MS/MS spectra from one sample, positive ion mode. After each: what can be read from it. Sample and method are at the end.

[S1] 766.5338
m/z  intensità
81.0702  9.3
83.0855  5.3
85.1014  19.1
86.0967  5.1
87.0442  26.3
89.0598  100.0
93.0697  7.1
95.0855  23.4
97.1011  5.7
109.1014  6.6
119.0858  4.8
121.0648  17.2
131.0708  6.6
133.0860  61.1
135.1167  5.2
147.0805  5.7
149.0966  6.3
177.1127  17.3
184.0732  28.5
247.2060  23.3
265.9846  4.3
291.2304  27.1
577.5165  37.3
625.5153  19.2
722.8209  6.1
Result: Composition C39H76NO13+; not identified further. Estimated probability 0.93. It comes off at 320 s.
Peaks: 81.0702 C6H9+ | 83.0855 C6H11+ | 85.1014 C6H13+ | 87.0442 C4H7O2+ | 89.0598 C4H9O2+ | 93.0697 C7H9+ | 95.0855 C7H11+ | 97.1011 C7H13+ | 109.1014 C8H13+ | 119.0858 C9H11+ | 121.0648 C8H9O+ | 131.0708 C6H11O3+ | 133.0860 C6H13O3+ | 135.1167 C10H15+ | 147.0805 C10H11O+ | 149.0966 C10H13O+ | 177.1127 C8H17O4+ | 184.0732 C9H12O4+• | 247.2060 C17H27O+ | 577.5165 C37H69O4+

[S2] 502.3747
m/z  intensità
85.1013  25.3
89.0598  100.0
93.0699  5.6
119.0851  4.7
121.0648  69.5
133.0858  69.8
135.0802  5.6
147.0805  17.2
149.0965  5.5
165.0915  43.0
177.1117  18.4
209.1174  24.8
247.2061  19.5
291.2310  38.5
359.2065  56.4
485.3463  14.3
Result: Composition C27H52NO7+; not identified further. Class: Benzene and substituted derivatives. Estimated probability 1.00. It comes off at 324 s.
Peaks: 85.1013 C6H13+ | 93.0699 C7H9+ | 119.0851 C9H11+ | 121.0648 C8H9O+ | 135.0802 C9H11O+ | 147.0805 C10H11O+ | 149.0965 C10H13O+ | 165.0915 C10H13O2+ | 209.1174 C12H17O3+ | 247.2061 C17H27O+ | 359.2065 C18H31O7+ | 485.3463 C27H49O7+ (loss of NH3)

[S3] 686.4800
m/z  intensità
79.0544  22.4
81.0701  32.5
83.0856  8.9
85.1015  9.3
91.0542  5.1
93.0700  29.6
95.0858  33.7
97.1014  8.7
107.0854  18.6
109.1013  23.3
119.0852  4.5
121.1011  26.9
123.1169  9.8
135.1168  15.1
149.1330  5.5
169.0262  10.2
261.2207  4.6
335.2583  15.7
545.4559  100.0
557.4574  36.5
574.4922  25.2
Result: PE 32:3, C37H68NO8P, [M+H]+; phosphatidylethanolamine by its class-specific fragments. Sum composition; the individual chains are not resolved. It comes off at 327 s.
Peaks: 79.0544 C6H7+ | 81.0701 C6H9+ | 83.0856 C6H11+ | 85.1015 C6H13+ | 91.0542 C7H7+ | 93.0700 C7H9+ | 95.0858 C7H11+ | 97.1014 C7H13+ | 107.0854 C8H11+ | 109.1013 C8H13+ | 119.0852 C9H11+ | 121.1011 C9H13+ | 123.1169 C9H15+ | 135.1168 C10H15+ | 149.1330 C11H17+ | 169.0262 C4H10O5P+ | 261.2207 C18H29O+ | 335.2583 C21H35O3+ | 545.4559 C35H61O4+ | 557.4574 C36H61O4+

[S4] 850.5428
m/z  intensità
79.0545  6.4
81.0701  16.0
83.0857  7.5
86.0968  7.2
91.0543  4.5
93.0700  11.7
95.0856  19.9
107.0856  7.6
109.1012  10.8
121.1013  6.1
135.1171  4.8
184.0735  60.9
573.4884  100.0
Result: Composition C43H81NO13P+; not identified further. Class: Glycerophospholipids. Estimated probability 0.99. It comes off at 334 s.
Peaks: 79.0545 C6H7+ | 81.0701 C6H9+ | 83.0857 C6H11+ | 91.0543 C7H7+ | 93.0700 C7H9+ | 95.0856 C7H11+ | 107.0856 C8H11+ | 109.1012 C8H13+ | 121.1013 C9H13+ | 135.1171 C10H15+ | 184.0735 C5H15NO4P+ | 573.4884 C37H65O4+

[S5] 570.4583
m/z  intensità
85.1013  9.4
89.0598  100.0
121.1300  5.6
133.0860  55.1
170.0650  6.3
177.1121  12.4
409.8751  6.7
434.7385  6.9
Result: C29H64NO9+; most likely C29H60O9 as [M+NH4]+. No structure assigned. Class: Organooxygen compounds. Estimated probability 0.93. It comes off at 335 s.
Peaks: 85.1013 C6H13+ | 89.0598 C4H9O2+ | 133.0860 C6H13O3+ | 177.1121 C8H17O4+
Chance of each structure for C29H60O9 [M+NH4]+: CCCCCCCCCCCC(C)OCCOCCOCCOCCOCCOCCOCCOCCO: 26% | CCCCCCCCCCCCCOCCOCCOCCOCCOCCOCCOCCOCCO: 14% | CCCCCCCCCCC(CC)OCCOCCOCCOCCOCCOCCOCCOCCO (in silico): 4% | CCCCCCC(CCCCCC)OCCOCCOCCOCCOCCOCCOCCOCCO (in silico): 3% | other: 53%

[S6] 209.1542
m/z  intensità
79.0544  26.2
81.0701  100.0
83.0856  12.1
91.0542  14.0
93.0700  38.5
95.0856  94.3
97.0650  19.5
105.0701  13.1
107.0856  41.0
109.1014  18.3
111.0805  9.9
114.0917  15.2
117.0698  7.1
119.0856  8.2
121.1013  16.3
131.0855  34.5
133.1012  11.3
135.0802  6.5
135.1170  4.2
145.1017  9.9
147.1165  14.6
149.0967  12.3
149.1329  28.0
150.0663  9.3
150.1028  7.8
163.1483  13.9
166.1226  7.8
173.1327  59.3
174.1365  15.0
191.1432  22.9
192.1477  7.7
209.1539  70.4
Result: Composition C13H21O2+; not identified further. Estimated probability 1.00. It comes off at 345 s.
Peaks: 79.0544 C6H7+ | 81.0701 C6H9+ | 83.0856 C6H11+ | 91.0542 C7H7+ | 93.0700 C7H9+ | 95.0856 C7H11+ | 97.0650 C6H9O+ | 105.0701 C8H9+ | 107.0856 C8H11+ | 109.1014 C8H13+ | 111.0805 C7H11O+ (loss of C6H10O) | 119.0856 C9H11+ (loss of C4H10O2) | 121.1013 C9H13+ (loss of C4H8O2) | 131.0855 C10H11+ (loss of C3H10O2) | 133.1012 C10H13+ (loss of C3H8O2) | 135.0802 C9H11O+ (loss of C4H10O) | 135.1170 C10H15+ (loss of C3H6O2) | 145.1017 C11H13+ (loss of C2H8O2) | 147.1165 C11H15+ (loss of C2H6O2) | 149.0967 C10H13O+ (loss of C3H8O) | 149.1329 C11H17+ (loss of C2H4O2) | 163.1483 C12H19+ (loss of CH2O2) | 173.1327 C13H17+ (loss of 2 H2O) | 191.1432 C13H19O+ (loss of H2O) | 209.1539 C13H21O2+ (precursor)

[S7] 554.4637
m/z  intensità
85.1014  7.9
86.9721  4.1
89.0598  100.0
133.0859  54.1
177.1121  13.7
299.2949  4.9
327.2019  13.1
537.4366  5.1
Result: C29H64NO8+; most likely C29H60O8 as [M+NH4]+. No structure assigned. Class: Organooxygen compounds. Estimated probability 0.96. It comes off at 348 s.
Peaks: 85.1014 C6H13+ | 299.2949 C19H39O2+ | 327.2019 C14H31O8+ | 537.4366 C29H61O8+ (loss of NH3)
Chance of each structure for C29H60O8 [M+NH4]+: CCCCCCCCCCCCCCCOCCOCCOCCOCCOCCOCCOCCO: 48% | other: 52%

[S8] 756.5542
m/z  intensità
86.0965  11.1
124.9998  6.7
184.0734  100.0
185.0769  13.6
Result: C42H79NO8P+; most likely C42H78NO8P as [M+H]+. No structure assigned. Class: Glycerophospholipids. Estimated probability 0.94. It comes off at 359 s.
Peaks: 86.0965 C5H12N+ | 124.9998 C2H6O4P+ | 184.0734 C5H15NO4P+

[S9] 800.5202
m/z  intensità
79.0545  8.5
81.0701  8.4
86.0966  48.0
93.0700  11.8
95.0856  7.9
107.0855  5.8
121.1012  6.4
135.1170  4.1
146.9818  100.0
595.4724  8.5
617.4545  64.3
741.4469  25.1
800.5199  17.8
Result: Composition C44H76NNaO8P+; not identified further. Class: Glycerophospholipids. Estimated probability 0.97. It comes off at 461 s.
Peaks: 79.0545 C6H7+ | 81.0701 C6H9+ | 86.0966 C5H12N+ | 93.0700 C7H9+ | 95.0856 C7H11+ | 107.0855 C8H11+ | 121.1012 C9H13+ | 135.1170 C10H15+ | 146.9818 C2H5NaO4P+ | 741.4469 C41H67NaO8P+ (loss of C3H9N) | 800.5199 C44H76NNaO8P+ (precursor)

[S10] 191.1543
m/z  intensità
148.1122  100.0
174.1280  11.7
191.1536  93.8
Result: C12H19N2+; most likely C12H18N2 as [M+H]+. No structure assigned. Estimated probability 0.90. It comes off at 495 s.
Peaks: 148.1122 C10H14N+ (loss of C2H5N) | 174.1280 C12H16N+ (loss of NH3) | 191.1536 C12H19N2+ (precursor)

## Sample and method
Source: Cucumis melo
Acquired on: Q Exactive
Time: 5 days
Material: root, end section
Dataset: bacterized roots
Keywords: Bacterized melon roots
Repository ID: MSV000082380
